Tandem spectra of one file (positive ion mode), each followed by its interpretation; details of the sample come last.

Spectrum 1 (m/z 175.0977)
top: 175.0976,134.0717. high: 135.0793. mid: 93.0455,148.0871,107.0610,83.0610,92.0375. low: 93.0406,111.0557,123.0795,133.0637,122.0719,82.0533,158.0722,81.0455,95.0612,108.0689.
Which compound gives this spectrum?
Composition C9H11N4+; not identified further. Confidence 0.97. Retention time: 11.8 min.
Annotated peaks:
- 81.0455 C4H5N2+
- 83.0610 C4H7N2+
- 93.0455 C5H5N2+
- 107.0610 C6H7N2+
- 122.0719 C6H8N3+
- 134.0717 C7H8N3+
- 148.0871 C8H10N3+
- 158.0722 C9H8N3+
- 175.0976 C9H11N4+ (precursor)

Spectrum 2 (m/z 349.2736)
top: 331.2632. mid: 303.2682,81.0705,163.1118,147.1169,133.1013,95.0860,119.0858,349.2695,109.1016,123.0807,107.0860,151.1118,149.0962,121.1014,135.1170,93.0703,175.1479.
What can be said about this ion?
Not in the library, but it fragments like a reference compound (CC1=C(CCC(C)CC(=O)O)C2(C)CCCC(C)(C)C2C(=O)C1) offset by +28.0313 = +C2H4. So [M+H]+ of C22H36O3. The formula is firmer than the structure. Retention time: 10.7 min.
Annotated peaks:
- 81.0705 C6H9+
- 93.0703 C7H9+
- 95.0860 C7H11+
- 107.0860 C8H11+
- 109.1016 C8H13+
- 119.0858 C9H11+
- 135.1170 C10H15+
- 147.1169 C11H15+
- 149.0962 C10H13O+
- 151.1118 C10H15O+
- 163.1118 C11H15O+
- 175.1479 C13H19+
- 303.2682 C21H35O+
- 331.2632 C22H35O2+

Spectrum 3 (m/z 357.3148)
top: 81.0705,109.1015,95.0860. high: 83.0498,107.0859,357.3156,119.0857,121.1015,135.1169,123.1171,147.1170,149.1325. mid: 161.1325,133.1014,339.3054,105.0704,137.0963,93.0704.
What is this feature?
Composition C25H41O+; not identified further. Confidence 0.99. Retention time: 11.5 min.
Annotated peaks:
- 81.0705 C6H9+
- 83.0498 C5H7O+
- 93.0704 C7H9+
- 95.0860 C7H11+
- 105.0704 C8H9+
- 107.0859 C8H11+
- 109.1015 C8H13+
- 119.0857 C9H11+
- 123.1171 C9H15+
- 135.1169 C10H15+
- 137.0963 C9H13O+
- 147.1170 C11H15+
- 149.1325 C11H17+
- 161.1325 C12H17+
- 339.3054 C25H39+
- 357.3156 C25H41O+ (precursor)

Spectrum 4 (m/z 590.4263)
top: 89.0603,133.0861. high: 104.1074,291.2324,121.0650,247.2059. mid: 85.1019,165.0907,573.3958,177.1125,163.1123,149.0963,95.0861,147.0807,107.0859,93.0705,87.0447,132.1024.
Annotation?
Composition C31H60NO9+; not identified further. Class: Phenol ethers. Confidence 1.00. Retention time: 10.6 min.
Annotated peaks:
- 85.1019 C6H13+
- 87.0447 C4H7O2+
- 93.0705 C7H9+
- 95.0861 C7H11+
- 107.0859 C8H11+
- 121.0650 C8H9O+
- 147.0807 C10H11O+
- 149.0963 C10H13O+
- 163.1123 C11H15O+
- 165.0907 C10H13O2+
- 247.2059 C17H27O+
- 291.2324 C19H31O2+

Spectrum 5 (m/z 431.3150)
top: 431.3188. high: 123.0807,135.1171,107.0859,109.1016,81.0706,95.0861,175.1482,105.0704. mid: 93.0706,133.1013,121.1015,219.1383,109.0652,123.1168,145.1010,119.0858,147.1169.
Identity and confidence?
Composition C27H43O4+; not identified further. Confidence 1.00. Retention time: 10.7 min.
Annotated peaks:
- 81.0706 C6H9+
- 93.0706 C7H9+
- 95.0861 C7H11+
- 105.0704 C8H9+
- 107.0859 C8H11+
- 109.0652 C7H9O+
- 109.1016 C8H13+
- 119.0858 C9H11+
- 123.1168 C9H15+
- 135.1171 C10H15+
- 147.1169 C11H15+
- 175.1482 C13H19+
- 219.1383 C14H19O2+
- 431.3188 C27H43O4+ (precursor)

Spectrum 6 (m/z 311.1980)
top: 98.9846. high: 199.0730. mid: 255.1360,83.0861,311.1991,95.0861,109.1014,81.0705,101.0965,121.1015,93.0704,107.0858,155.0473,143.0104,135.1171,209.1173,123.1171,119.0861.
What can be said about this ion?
C14H32O5P+; most likely C14H31O5P as [M+H]+. No structure assigned. Confidence 0.94. Retention time: 10.2 min.
Annotated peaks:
- 81.0705 C6H9+
- 83.0861 C6H11+
- 93.0704 C7H9+
- 95.0861 C7H11+
- 98.9846 H4O4P+
- 101.0965 C6H13O+
- 107.0858 C8H11+
- 109.1014 C8H13+
- 119.0861 C9H11+
- 123.1171 C9H15+
- 135.1171 C10H15+
- 143.0104 C2H8O5P+
- 155.0473 C4H12O4P+
- 199.0730 C6H16O5P+
- 255.1360 C10H24O5P+
- 311.1991 C14H32O5P+ (precursor)
Structure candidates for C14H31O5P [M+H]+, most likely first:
- CCCCOCCOP(=O)(OCCCC)OCCCC (in silico): 0.21
- other: 0.79

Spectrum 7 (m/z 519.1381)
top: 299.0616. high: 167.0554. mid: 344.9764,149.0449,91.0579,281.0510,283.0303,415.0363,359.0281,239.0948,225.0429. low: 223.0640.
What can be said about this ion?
No annotation. Retention time: 11.1 min.

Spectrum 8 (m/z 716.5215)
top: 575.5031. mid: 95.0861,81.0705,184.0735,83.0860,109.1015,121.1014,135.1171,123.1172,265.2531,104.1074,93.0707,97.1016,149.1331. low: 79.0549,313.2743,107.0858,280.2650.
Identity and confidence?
Composition C39H75NO8P+; not identified further. Class: Glycerophospholipids. Confidence 1.00. Retention time: 10.9 min.
Annotated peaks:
- 79.0549 C6H7+
- 81.0705 C6H9+
- 83.0860 C6H11+
- 93.0707 C7H9+
- 95.0861 C7H11+
- 97.1016 C7H13+
- 104.1074 C5H14NO+
- 109.1015 C8H13+
- 123.1172 C9H15+
- 135.1171 C10H15+
- 149.1331 C11H17+
- 184.0735 C5H15NO4P+
- 265.2531 C18H33O+
- 575.5031 C37H67O4+

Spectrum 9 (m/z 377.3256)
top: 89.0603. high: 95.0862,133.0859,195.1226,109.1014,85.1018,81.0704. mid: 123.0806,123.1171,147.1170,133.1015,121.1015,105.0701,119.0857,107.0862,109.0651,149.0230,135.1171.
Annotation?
C21H45O5+; most likely C21H44O5 as [M+H]+. No structure assigned. Class: Organooxygen compounds. Confidence 0.94. Retention time: 10.9 min.
Annotated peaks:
- 81.0704 C6H9+
- 85.1018 C6H13+
- 95.0862 C7H11+
- 105.0701 C8H9+
- 107.0862 C8H11+
- 109.0651 C7H9O+
- 109.1014 C8H13+
- 119.0857 C9H11+
- 123.1171 C9H15+
- 135.1171 C10H15+
- 147.1170 C11H15+
- 195.1226 C8H19O5+
Structure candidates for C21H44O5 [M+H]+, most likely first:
- 2-[2-[2-(2-tridecoxyethoxy)ethoxy]ethoxy]ethanol, CCCCCCCCCCCCCOCCOCCOCCOCCO: 0.10
- other: 0.90

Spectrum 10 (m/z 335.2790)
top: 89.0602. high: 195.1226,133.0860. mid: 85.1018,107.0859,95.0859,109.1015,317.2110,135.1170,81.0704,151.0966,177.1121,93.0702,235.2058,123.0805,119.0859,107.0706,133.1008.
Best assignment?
C18H39O5+; most likely C18H38O5 as [M+H]+. No structure assigned. Confidence 0.94. Retention time: 10.3 min.
Annotated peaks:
- 81.0704 C6H9+
- 85.1018 C6H13+
- 93.0702 C7H9+
- 95.0859 C7H11+
- 107.0706 C4H11O3+
- 107.0859 C8H11+
- 109.1015 C8H13+
- 119.0859 C9H11+
- 135.1170 C10H15+
- 151.0966 C6H15O4+
- 195.1226 C8H19O5+
- 235.2058 C16H27O+
Structure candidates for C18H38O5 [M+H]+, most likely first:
- 2-[2-[2-(2-decoxyethoxy)ethoxy]ethoxy]ethanol, CCCCCCCCCCOCCOCCOCCOCCO: 0.30
- 2-[2-[2-[2-(3-methylnonoxy)ethoxy]ethoxy]ethoxy]ethanol, CCCCCCC(C)CCOCCOCCOCCOCCO: 0.07
- 2-[2-[2-[2-(8-methylnonoxy)ethoxy]ethoxy]ethoxy]ethanol, CC(C)CCCCCCCOCCOCCOCCOCCO: 0.06
- 2-[2-[2-[2-(7-methylnonoxy)ethoxy]ethoxy]ethoxy]ethanol, CCC(C)CCCCCCOCCOCCOCCOCCO: 0.03
- other: 0.54

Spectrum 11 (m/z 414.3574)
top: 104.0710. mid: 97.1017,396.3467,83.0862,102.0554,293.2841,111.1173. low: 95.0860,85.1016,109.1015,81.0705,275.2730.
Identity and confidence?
Composition C24H48NO4+; not identified further. Class: Carboxylic acids and derivatives. Confidence 1.00. Retention time: 11.1 min.
Annotated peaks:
- 83.0862 C6H11+
- 85.1016 C6H13+
- 95.0860 C7H11+
- 97.1017 C7H13+
- 102.0554 C4H8NO2+
- 104.0710 C4H10NO2+
- 111.1173 C8H15+
- 293.2841 C20H37O+

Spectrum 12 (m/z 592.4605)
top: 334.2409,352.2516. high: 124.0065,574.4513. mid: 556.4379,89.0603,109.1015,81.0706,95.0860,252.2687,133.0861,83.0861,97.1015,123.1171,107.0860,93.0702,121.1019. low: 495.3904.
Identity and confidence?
C32H66NO6S+; most likely C32H65NO6S as [M+H]+. No structure assigned. Confidence 0.92. Retention time: 10.7 min.
Annotated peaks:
- 81.0706 C6H9+
- 83.0861 C6H11+
- 93.0702 C7H9+
- 95.0860 C7H11+
- 97.1015 C7H13+
- 107.0860 C8H11+
- 109.1015 C8H13+
- 123.1171 C9H15+
- 124.0065 C2H6NO3S+
- 252.2687 C17H34N+
- 334.2409 C17H36NO3S+
- 352.2516 C17H38NO4S+
- 574.4513 C32H64NO5S+
Structure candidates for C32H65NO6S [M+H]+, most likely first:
- CC(C)CCCCCCCCCCCC(O)C(CS(=O)(=O)O)NC(=O)C(O)CCCCCCCCCCC(C)C: 0.18
- CCCCCCCCCCCCCCC(O)C(CS(=O)(=O)O)NC(=O)C(O)CCCCCCCCCCCCC: 0.03
- other: 0.79

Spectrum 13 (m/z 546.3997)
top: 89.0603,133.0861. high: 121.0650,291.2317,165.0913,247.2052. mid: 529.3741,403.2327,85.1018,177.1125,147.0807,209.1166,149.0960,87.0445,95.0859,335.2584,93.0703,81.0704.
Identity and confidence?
Composition C29H56NO8+; not identified further. Confidence 1.00. Retention time: 10.6 min.
Annotated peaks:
- 81.0704 C6H9+
- 85.1018 C6H13+
- 87.0445 C4H7O2+
- 93.0703 C7H9+
- 95.0859 C7H11+
- 121.0650 C8H9O+
- 147.0807 C10H11O+
- 149.0960 C10H13O+
- 165.0913 C10H13O2+
- 209.1166 C12H17O3+
- 247.2052 C17H27O+
- 291.2317 C19H31O2+
- 403.2327 C20H35O8+
- 529.3741 C29H53O8+

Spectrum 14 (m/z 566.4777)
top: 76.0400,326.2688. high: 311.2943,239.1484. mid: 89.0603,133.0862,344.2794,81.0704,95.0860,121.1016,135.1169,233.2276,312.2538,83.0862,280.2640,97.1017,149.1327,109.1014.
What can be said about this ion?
C34H64NO5+; most likely C34H63NO5 as [M+H]+. No structure assigned. Class: Carboxylic acids and derivatives. Confidence 0.97. Retention time: 11.8 min.
Annotated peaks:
- 76.0400 C2H6NO2+
- 81.0704 C6H9+
- 83.0862 C6H11+
- 95.0860 C7H11+
- 97.1017 C7H13+
- 109.1014 C8H13+
- 135.1169 C10H15+
- 149.1327 C11H17+
- 233.2276 C17H29+
- 280.2640 C18H34NO+
- 311.2943 C20H39O2+
- 312.2538 C18H34NO3+
- 326.2688 C19H36NO3+
- 344.2794 C19H38NO4+
Structure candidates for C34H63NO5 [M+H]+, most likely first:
- CC(C)CCCCCCCC=CCCC(=O)OC(CCCCCCCCCCCC(C)C)CC(=O)NCC(=O)O: 0.19
- CCCCCC=CCCCCCCCC(=O)OC(CCCCCCCC)CCCCCCCC(=O)NCC(=O)O: 0.06
- other: 0.75

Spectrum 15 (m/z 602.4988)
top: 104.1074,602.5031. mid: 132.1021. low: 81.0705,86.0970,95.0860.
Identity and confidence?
Ion formula probably C34H68NO7+. Confidence 0.67. Retention time: 10.7 min.
Annotated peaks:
- 81.0705 C6H9+
- 86.0970 C5H12N+
- 104.1074 C5H14NO+
- 132.1021 C6H14NO2+
- 602.5031 C34H68NO7+ (precursor)

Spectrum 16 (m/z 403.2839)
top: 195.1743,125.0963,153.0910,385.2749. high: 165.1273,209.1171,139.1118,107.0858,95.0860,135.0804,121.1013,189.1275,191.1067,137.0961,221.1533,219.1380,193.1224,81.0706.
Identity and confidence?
Composition C25H39O4+; not identified further. Confidence 0.99. Retention time: 10.4 min.
Annotated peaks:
- 81.0706 C6H9+
- 95.0860 C7H11+
- 107.0858 C8H11+
- 125.0963 C8H13O+
- 137.0961 C9H13O+
- 139.1118 C9H15O+
- 153.0910 C9H13O2+
- 165.1273 C11H17O+
- 189.1275 C13H17O+
- 191.1067 C12H15O2+
- 193.1224 C12H17O2+
- 195.1743 C13H23O+
- 209.1171 C12H17O3+
- 219.1380 C14H19O2+
- 221.1533 C14H21O2+
- 385.2749 C25H37O3+

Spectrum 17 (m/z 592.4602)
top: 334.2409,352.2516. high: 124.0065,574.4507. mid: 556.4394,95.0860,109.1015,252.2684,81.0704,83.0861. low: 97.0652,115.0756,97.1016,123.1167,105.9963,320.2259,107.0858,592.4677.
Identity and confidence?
C32H66NO6S+; most likely C32H65NO6S as [M+H]+. No structure assigned. Confidence 0.94. Retention time: 10.3 min.
Annotated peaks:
- 81.0704 C6H9+
- 83.0861 C6H11+
- 95.0860 C7H11+
- 97.0652 C6H9O+
- 97.1016 C7H13+
- 109.1015 C8H13+
- 115.0756 C6H11O2+
- 123.1167 C9H15+
- 124.0065 C2H6NO3S+
- 252.2684 C17H34N+
- 334.2409 C17H36NO3S+
- 352.2516 C17H38NO4S+
- 556.4394 C32H62NO4S+
- 574.4507 C32H64NO5S+
- 592.4677 C32H66NO6S+ (precursor)
Structure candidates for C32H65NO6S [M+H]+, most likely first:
- CC(C)CCCCCCCCCCCC(O)C(CS(=O)(=O)O)NC(=O)C(O)CCCCCCCCCCC(C)C: 0.19
- CCCCCCCCCCCCCCC(O)C(CS(=O)(=O)O)NC(=O)C(O)CCCCCCCCCCCCC: 0.03
- other: 0.78

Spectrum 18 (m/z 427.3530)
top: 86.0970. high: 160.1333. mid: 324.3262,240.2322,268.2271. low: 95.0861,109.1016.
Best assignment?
C24H47N2O4+; most likely C24H46N2O4 as [M+H]+. No structure assigned. Class: Carboxylic acids and derivatives. Confidence 0.98. Retention time: 10.8 min.
Annotated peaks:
- 86.0970 C5H12N+
- 160.1333 C8H18NO2+
- 240.2322 C15H30NO+
- 268.2271 C16H30NO2+
- 324.3262 C21H42NO+

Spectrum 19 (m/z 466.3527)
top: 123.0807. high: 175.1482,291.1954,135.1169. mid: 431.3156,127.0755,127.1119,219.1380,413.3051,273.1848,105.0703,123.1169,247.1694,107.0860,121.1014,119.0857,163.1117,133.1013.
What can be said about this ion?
Ion formula probably C27H48NO5+. Confidence 0.88. Retention time: 10.8 min.
Annotated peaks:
- 105.0703 C8H9+
- 107.0860 C8H11+
- 119.0857 C9H11+
- 123.1169 C9H15+
- 127.0755 C7H11O2+
- 127.1119 C8H15O+
- 135.1169 C10H15+
- 163.1117 C11H15O+
- 175.1482 C13H19+
- 219.1380 C14H19O2+
- 247.1694 C16H23O2+
- 291.1954 C18H27O3+
- 413.3051 C27H41O3+
- 431.3156 C27H43O4+

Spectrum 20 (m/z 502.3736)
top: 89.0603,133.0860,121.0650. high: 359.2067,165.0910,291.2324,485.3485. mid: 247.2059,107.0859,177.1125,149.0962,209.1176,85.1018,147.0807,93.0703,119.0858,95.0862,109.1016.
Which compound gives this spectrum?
Composition C27H52NO7+; not identified further. Confidence 1.00. Retention time: 10.7 min.
Annotated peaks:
- 85.1018 C6H13+
- 93.0703 C7H9+
- 95.0862 C7H11+
- 107.0859 C8H11+
- 109.1016 C8H13+
- 119.0858 C9H11+
- 121.0650 C8H9O+
- 147.0807 C10H11O+
- 149.0962 C10H13O+
- 165.0910 C10H13O2+
- 209.1176 C12H17O3+
- 247.2059 C17H27O+
- 359.2067 C18H31O7+
- 485.3485 C27H49O7+

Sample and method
Source given for the study: environmental samples
MS platform: Q Exactive
Material: seawater dissolved organic matter
Extract: PPL solid-phase extraction
Study: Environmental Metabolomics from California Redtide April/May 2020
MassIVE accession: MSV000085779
